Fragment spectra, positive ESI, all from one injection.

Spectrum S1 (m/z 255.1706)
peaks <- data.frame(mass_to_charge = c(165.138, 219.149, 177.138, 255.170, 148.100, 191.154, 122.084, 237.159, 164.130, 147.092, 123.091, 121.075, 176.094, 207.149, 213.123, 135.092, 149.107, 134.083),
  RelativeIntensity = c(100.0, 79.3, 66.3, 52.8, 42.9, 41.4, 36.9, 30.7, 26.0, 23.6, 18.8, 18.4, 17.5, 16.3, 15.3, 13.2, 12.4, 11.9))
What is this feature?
C13H23N2O3+; most likely C13H22N2O3 as [M+H]+. No structure assigned. (p = 0.79). RT 3.3 min.
Peak assignments: m/z 121.075 C7H9N2+; m/z 122.084 C7H10N2+•; m/z 123.091 C7H11N2+; m/z 134.083 C8H10N2+•; m/z 135.092 C8H11N2+; m/z 148.100 C9H12N2+•; m/z 149.107 C9H13N2+; m/z 165.138 C10H17N2+ loss of C3H6O3; m/z 176.094 C10H12N2O+•; m/z 177.138 C11H17N2+ loss of C2H6O3; m/z 191.154 C12H19N2+ loss of CH2O2 + H2O; m/z 207.149 C12H19N2O+ loss of CH4O2; m/z 213.123 C10H17N2O3+ loss of C3H6; m/z 219.149 C13H19N2O+ loss of 2 H2O; m/z 237.159 C13H21N2O2+ loss of H2O; m/z 255.170 C13H23N2O3+ precursor

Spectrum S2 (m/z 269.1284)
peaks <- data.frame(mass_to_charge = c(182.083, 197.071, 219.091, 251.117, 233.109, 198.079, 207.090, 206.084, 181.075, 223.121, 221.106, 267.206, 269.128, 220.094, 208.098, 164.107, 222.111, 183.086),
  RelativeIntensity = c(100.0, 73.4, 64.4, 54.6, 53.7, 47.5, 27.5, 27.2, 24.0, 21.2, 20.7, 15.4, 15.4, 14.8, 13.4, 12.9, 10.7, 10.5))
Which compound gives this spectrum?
C16H17N2O2+; most likely C16H16N2O2 as [M+H]+. No structure assigned. Class: Harmala alkaloids. (p = 0.96). RT 3.1 min.
Peak assignments: m/z 164.107 C10H14NO+; m/z 181.075 C12H9N2+ loss of C4H8O2; m/z 182.083 C12H10N2+•; m/z 197.071 C12H9N2O+ loss of C4H8O; m/z 198.079 C12H10N2O+•; m/z 206.084 C14H10N2+•; m/z 219.091 C15H11N2+ loss of CH6O2; m/z 221.106 C15H13N2+ loss of CH4O2; m/z 251.117 C16H15N2O+ loss of H2O; m/z 269.128 C16H17N2O2+ precursor
Possible structures for C16H16N2O2 [M+H]+ (probability): 5-(9H-pyrido[3,4-b]indol-1-yl)pent-2-ene-1,5-diol, OCC=CCC(O)c1nccc2c1[nH]c1ccccc12, p=0.40; [(2R,5S)-5-(9H-pyrido[3,4-b]indol-1-yl)oxolan-2-yl]methanol, OCC1CCC(c2nccc3c2[nH]c2ccccc23)O1, p=0.08; C=C(CO)CC(O)c1nccc2c1[nH]c1ccccc12 (in silico), p=0.04; not listed, p=0.48

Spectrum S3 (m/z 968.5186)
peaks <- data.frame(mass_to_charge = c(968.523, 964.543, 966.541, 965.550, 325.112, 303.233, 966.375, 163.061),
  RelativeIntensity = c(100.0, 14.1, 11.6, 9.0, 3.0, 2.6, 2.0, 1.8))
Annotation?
No annotation. RT 4.2 min.

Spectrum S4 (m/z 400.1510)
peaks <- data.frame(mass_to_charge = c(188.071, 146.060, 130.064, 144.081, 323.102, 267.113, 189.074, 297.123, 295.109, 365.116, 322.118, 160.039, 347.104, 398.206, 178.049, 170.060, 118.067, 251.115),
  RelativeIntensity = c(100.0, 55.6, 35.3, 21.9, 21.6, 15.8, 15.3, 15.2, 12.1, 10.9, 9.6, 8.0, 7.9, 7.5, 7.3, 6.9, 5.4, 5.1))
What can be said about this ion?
C20H22N3O6+; most likely C20H21N3O6 as [M+H]+. No structure assigned. Class: Carboxylic acids and derivatives. (p = 0.92). RT 3.3 min.
Peak assignments: m/z 130.064 C9H8N+; m/z 144.081 C10H10N+; m/z 146.060 C9H8NO+; m/z 160.039 C9H6NO2+; m/z 170.060 C11H8NO+; m/z 178.049 C9H8NO3+; m/z 188.071 C11H10NO2+; m/z 267.113 C16H15N2O2+; m/z 297.123 C17H17N2O3+; m/z 322.118 C18H16N3O3+ loss of C2H6O3; m/z 323.102 C18H15N2O4+ loss of C2H7NO2; m/z 347.104 C20H15N2O4+ loss of 2 H2O + NH3

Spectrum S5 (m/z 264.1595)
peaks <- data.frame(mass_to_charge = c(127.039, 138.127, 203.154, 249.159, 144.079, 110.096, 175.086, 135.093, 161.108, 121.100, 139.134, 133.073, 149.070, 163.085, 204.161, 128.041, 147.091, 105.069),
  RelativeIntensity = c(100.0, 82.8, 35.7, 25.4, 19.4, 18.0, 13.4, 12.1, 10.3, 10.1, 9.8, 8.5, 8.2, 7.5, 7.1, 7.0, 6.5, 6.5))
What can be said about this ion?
Composition C15H22NO3+; not identified further. (p = 0.93). RT 3.1 min.
Peak assignments: m/z 105.069 C8H9+; m/z 110.096 C7H12N+; m/z 121.100 C9H13+; m/z 127.039 C6H7O3+; m/z 138.127 C9H16N+

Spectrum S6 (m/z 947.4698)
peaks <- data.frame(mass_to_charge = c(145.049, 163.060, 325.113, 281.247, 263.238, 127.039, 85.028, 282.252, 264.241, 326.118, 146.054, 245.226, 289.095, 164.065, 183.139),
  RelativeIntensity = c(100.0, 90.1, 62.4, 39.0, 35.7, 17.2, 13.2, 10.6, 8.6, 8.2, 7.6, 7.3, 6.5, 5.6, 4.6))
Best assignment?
Composition C42H75O23+; not identified further. (p = 0.98). RT 4.6 min.
Peak assignments: m/z 85.028 C4H5O2+; m/z 127.039 C6H7O3+; m/z 145.049 C6H9O4+; m/z 163.060 C6H11O5+; m/z 245.226 C18H29+; m/z 263.238 C18H31O+; m/z 281.247 C18H33O2+; m/z 325.113 C12H21O10+

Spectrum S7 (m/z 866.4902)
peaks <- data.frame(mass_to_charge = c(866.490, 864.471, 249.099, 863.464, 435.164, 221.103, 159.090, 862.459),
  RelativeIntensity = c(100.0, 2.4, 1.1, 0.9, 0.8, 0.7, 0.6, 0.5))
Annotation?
No annotation. RT 3.8 min.

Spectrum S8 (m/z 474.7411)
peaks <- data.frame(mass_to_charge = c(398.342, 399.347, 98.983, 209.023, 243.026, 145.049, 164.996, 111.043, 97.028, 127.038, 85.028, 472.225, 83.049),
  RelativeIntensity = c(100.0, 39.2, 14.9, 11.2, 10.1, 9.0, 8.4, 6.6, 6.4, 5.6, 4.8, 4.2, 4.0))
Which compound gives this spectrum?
Unassigned. RT 4.1 min.

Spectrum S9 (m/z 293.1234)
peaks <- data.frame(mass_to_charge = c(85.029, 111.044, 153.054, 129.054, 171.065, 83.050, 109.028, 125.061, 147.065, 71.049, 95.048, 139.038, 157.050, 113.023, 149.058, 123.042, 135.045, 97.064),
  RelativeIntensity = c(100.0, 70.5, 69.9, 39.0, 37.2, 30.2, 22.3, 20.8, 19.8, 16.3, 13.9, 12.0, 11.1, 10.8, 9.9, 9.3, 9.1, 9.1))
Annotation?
Composition C12H21O8+; not identified further. (p = 1.00). RT 4.1 min.
Peak assignments: m/z 71.049 C4H7O+; m/z 83.050 C5H7O+; m/z 85.029 C4H5O2+; m/z 97.064 C6H9O+; m/z 109.028 C6H5O2+; m/z 111.044 C6H7O2+; m/z 113.023 C5H5O3+; m/z 129.054 C6H9O3+; m/z 139.038 C7H7O3+; m/z 147.065 C6H11O4+; m/z 153.054 C8H9O3+; m/z 157.050 C7H9O4+; m/z 171.065 C8H11O4+

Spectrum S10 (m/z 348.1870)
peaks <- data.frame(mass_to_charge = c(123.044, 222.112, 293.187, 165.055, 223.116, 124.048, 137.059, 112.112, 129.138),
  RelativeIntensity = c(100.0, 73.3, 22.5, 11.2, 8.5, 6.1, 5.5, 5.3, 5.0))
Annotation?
Not annotated. RT 3.2 min.

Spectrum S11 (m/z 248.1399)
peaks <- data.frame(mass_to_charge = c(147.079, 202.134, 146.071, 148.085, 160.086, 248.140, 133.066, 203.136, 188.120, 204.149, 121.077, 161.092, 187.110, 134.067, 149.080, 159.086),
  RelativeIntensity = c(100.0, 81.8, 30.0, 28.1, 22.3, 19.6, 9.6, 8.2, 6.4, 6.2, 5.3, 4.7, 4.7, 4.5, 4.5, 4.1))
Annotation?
C13H18N3O2+; most likely C13H17N3O2 as [M+H]+. No structure assigned. (p = 0.96). RT 3.3 min.
Peak assignments: m/z 121.077 C7H9N2+; m/z 146.071 C8H8N3+; m/z 147.079 C8H9N3+•; m/z 160.086 C9H10N3+ loss of C4H8O2; m/z 202.134 C12H16N3+ loss of CH2O2; m/z 204.149 C12H18N3+ loss of CO2; m/z 248.140 C13H18N3O2+ precursor

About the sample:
Sample origin: Solanum tuberosum
Mass spectrometer: maXis
Preparation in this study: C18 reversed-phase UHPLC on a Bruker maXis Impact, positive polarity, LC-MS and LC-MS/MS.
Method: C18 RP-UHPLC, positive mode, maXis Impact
Data set: Food potato 2018
